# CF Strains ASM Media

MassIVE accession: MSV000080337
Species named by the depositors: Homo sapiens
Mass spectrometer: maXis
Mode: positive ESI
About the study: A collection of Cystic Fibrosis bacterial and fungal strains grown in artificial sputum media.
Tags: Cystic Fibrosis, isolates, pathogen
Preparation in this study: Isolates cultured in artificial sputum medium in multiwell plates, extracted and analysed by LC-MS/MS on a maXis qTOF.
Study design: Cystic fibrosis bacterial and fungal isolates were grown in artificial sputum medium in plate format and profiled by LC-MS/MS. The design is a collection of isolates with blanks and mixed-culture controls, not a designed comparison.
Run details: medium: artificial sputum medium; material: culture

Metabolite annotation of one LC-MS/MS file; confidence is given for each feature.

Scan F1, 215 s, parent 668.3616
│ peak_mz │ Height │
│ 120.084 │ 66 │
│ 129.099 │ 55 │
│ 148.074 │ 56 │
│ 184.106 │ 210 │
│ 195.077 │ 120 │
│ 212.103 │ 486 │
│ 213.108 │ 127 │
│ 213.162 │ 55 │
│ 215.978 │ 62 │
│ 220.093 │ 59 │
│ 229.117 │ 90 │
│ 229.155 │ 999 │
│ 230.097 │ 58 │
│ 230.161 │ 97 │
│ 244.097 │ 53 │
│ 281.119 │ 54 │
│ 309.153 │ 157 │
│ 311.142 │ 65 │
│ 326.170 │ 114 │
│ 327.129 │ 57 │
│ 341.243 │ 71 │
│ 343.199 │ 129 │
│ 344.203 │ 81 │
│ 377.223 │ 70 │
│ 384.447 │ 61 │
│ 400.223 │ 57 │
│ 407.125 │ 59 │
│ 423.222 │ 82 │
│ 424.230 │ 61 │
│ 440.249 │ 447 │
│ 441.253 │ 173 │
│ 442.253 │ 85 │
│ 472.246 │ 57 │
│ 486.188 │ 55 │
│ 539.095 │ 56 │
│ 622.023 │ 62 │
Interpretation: C30H50N7O10+; most likely C30H49N7O10 as [M+H]+. No structure assigned. (p = 0.94).
Assigned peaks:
195.077 = C9H11N2O3+
212.103 = C9H14N3O3+
229.155 = C11H21N2O3+
244.097 = C14H14NO3+
400.223 = C22H30N3O4+
472.246 = C25H34N3O6+ loss of C5H16N4O4

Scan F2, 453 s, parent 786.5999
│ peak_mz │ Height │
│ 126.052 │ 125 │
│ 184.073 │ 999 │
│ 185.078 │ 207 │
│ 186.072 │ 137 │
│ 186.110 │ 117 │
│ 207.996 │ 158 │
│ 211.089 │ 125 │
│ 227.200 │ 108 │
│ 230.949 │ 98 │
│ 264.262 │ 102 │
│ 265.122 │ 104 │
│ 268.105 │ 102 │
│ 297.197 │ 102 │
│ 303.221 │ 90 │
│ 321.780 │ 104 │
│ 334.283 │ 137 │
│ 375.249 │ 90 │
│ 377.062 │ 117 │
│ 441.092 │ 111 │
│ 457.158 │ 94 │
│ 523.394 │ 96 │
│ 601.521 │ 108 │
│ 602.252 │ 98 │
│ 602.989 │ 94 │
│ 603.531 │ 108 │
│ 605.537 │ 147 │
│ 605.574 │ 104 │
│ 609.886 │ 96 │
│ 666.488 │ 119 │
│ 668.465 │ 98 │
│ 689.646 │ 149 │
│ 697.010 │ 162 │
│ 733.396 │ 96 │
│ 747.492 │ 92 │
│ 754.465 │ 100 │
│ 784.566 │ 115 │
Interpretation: phosphatidylcholine; PC 36:2; C44H84NO8P; [M+H]+.
Assigned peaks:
184.073 = C5H15NO4P+
227.200 = C14H27O2+
523.394 = C31H56O4P+
601.521 = C39H69O4+ loss of C5H16NO4P

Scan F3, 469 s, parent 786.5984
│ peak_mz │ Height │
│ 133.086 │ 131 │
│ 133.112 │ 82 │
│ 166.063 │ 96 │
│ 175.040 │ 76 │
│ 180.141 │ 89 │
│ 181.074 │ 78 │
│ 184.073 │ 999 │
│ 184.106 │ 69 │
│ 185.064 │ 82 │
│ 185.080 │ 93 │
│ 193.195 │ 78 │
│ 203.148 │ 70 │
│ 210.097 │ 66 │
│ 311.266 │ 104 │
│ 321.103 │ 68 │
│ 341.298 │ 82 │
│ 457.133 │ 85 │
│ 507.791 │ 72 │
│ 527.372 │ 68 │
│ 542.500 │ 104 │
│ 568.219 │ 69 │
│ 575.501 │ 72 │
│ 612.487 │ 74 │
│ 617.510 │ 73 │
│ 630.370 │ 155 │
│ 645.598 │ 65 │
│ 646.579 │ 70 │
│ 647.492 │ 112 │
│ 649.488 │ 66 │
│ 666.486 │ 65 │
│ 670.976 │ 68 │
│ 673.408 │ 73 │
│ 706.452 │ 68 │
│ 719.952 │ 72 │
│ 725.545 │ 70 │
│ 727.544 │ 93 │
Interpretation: [M+H]+ of PC 36:2, C44H84NO8P (rule-based lipid annotation).
Assigned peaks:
166.063 = C5H13NO3P+
175.040 = C10H7O3+
184.073 = C5H15NO4P+
193.195 = C14H25+
527.372 = C26H56O8P+
575.501 = C37H67O4+
617.510 = C39H69O5+ loss of C5H16NO3P
646.579 = C41H76NO4+ loss of C3H9O4P
725.545 = C42H78O7P+ loss of C2H7NO

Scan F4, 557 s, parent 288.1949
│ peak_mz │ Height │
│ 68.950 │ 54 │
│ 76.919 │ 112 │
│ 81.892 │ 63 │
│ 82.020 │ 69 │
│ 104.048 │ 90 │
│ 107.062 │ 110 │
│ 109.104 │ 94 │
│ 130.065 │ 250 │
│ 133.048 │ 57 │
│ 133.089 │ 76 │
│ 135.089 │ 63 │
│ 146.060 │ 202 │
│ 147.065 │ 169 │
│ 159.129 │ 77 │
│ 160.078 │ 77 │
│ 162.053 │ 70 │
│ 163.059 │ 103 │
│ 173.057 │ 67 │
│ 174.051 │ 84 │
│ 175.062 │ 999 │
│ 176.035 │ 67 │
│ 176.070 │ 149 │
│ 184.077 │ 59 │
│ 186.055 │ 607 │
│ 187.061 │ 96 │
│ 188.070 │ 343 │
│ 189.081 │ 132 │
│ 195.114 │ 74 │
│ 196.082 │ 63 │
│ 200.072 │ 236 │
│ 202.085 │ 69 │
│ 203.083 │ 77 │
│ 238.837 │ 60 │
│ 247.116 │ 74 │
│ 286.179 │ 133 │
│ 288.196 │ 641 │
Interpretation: Composition C18H26NO2+; not identified further. Class: Quinolines and derivatives. (p = 0.93).
Assigned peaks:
130.065 = C9H8N+ loss of C9H18O2
146.060 = C9H8NO+ loss of C9H18O
176.070 = C10H10NO2+ loss of C8H16
188.070 = C11H10NO2+ loss of C7H16
202.085 = C12H12NO2+ loss of C6H14
288.196 = precursor

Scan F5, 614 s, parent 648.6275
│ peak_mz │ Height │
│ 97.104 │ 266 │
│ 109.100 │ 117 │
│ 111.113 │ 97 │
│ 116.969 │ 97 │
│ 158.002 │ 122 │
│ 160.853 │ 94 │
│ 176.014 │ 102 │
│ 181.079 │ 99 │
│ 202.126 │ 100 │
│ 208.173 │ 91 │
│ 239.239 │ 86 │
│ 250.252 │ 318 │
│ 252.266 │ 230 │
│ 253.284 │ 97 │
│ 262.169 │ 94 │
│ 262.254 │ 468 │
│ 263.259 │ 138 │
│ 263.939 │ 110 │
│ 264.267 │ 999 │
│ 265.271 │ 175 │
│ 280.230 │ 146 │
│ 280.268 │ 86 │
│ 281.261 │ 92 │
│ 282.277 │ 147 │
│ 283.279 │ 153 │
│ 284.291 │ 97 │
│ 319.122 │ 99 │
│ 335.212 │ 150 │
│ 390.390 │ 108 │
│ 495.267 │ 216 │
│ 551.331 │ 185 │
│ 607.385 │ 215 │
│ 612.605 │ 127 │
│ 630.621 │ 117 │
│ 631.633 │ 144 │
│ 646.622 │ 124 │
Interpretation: Cer 42:2;O2, C42H81NO3, [M+H]+; ceramide by its class-specific fragments.
Assigned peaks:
109.100 = C8H13+
239.239 = C16H31O+
250.252 = C17H32N+
262.254 = C18H32N+
264.267 = C18H34N+
612.605 = C42H78NO+ loss of 2 H2O
630.621 = C42H80NO2+ loss of H2O

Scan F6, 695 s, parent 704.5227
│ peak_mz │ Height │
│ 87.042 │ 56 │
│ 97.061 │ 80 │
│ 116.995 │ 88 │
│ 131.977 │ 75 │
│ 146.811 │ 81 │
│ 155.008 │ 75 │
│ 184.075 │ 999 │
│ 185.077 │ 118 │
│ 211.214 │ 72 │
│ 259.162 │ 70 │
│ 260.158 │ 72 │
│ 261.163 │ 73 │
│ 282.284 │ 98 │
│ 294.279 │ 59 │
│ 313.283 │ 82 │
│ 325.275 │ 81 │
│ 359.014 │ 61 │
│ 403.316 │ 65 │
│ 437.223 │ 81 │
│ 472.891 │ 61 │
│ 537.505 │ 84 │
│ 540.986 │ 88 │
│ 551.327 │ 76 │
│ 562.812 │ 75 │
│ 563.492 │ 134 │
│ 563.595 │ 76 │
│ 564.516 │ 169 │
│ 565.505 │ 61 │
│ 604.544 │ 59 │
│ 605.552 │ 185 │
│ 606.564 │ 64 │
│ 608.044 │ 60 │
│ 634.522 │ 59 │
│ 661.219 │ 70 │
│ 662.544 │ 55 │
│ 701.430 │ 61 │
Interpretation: PC 30:1, C38H74NO8P, [M+H]+; phosphatidylcholine by its class-specific fragments. Only the total of carbons and double bonds is known.
Assigned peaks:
294.279 = C19H36NO+
325.275 = C20H37O3+
564.516 = C32H71NO4P+ loss of C6H4O4
604.544 = C35H75NO4P+ loss of C3O4

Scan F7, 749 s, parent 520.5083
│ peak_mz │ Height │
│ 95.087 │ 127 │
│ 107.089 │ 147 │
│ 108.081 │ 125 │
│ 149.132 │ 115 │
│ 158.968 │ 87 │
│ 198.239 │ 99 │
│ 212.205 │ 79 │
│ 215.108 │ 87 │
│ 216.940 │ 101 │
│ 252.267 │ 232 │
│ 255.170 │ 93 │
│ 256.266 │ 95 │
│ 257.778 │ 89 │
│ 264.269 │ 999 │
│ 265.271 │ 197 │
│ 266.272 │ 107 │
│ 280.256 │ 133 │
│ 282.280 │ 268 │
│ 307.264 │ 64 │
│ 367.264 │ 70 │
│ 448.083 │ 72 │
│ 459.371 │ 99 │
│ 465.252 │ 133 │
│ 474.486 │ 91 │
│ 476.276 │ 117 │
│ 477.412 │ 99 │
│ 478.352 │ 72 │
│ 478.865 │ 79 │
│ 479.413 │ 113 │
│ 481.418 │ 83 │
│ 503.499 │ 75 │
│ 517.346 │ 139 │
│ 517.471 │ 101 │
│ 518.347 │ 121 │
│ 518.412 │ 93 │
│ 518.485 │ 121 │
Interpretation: Head-group and chain ions give ceramide: Cer 18:1;O2/16:0, C34H67NO3, [M+H-H2O]+. Double-bond positions are not determined.
Assigned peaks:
95.087 = C7H11+
108.081 = C7H10N+
149.132 = C11H17+
252.267 = C17H34N+
264.269 = C18H34N+
282.280 = C18H36NO+
307.264 = C20H35O2+

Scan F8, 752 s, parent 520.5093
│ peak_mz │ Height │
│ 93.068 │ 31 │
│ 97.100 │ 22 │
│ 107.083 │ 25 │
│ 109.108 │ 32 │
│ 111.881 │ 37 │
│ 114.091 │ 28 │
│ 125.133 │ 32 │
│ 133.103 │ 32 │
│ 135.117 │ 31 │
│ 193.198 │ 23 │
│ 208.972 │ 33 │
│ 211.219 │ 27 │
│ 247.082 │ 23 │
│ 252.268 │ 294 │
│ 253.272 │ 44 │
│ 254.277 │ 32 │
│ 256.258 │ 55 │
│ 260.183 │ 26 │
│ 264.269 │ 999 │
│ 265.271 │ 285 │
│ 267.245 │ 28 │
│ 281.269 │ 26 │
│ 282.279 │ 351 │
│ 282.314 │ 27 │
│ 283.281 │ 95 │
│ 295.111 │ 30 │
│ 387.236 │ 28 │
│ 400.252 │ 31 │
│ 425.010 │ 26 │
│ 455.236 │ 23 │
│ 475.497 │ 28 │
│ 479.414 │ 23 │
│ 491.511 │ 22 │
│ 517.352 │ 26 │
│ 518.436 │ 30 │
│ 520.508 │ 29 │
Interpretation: Cer 18:1;O2/16:0, C34H67NO3, [M+H-H2O]+; ceramide by its class-specific fragments.
Assigned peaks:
252.268 = C17H34N+
264.269 = C18H34N+
282.279 = C18H36NO+
520.508 = precursor

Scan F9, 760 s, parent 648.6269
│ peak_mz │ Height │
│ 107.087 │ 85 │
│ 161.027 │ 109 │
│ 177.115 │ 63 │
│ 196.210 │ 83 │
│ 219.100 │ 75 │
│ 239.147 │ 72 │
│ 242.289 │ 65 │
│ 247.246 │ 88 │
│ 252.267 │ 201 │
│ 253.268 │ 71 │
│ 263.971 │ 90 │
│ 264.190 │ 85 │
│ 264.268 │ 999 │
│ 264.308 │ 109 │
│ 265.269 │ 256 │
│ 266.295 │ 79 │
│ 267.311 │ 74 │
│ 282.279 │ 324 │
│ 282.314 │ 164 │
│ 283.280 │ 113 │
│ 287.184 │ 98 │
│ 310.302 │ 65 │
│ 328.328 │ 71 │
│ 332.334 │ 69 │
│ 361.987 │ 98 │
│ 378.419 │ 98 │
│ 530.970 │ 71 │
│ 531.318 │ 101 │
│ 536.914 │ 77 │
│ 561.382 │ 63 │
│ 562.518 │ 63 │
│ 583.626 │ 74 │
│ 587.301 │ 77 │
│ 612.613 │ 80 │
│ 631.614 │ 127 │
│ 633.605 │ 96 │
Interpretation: Head-group and chain ions give ceramide: Cer 18:1;O2/24:1, C42H81NO3, [M+H]+. Double-bond positions are not determined.
Assigned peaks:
107.087 = C8H11+
252.267 = C17H34N+
264.268 = C18H34N+
282.279 = C18H36NO+
282.314 = C19H40N+
562.518 = C36H68NO3+ loss of C6H14
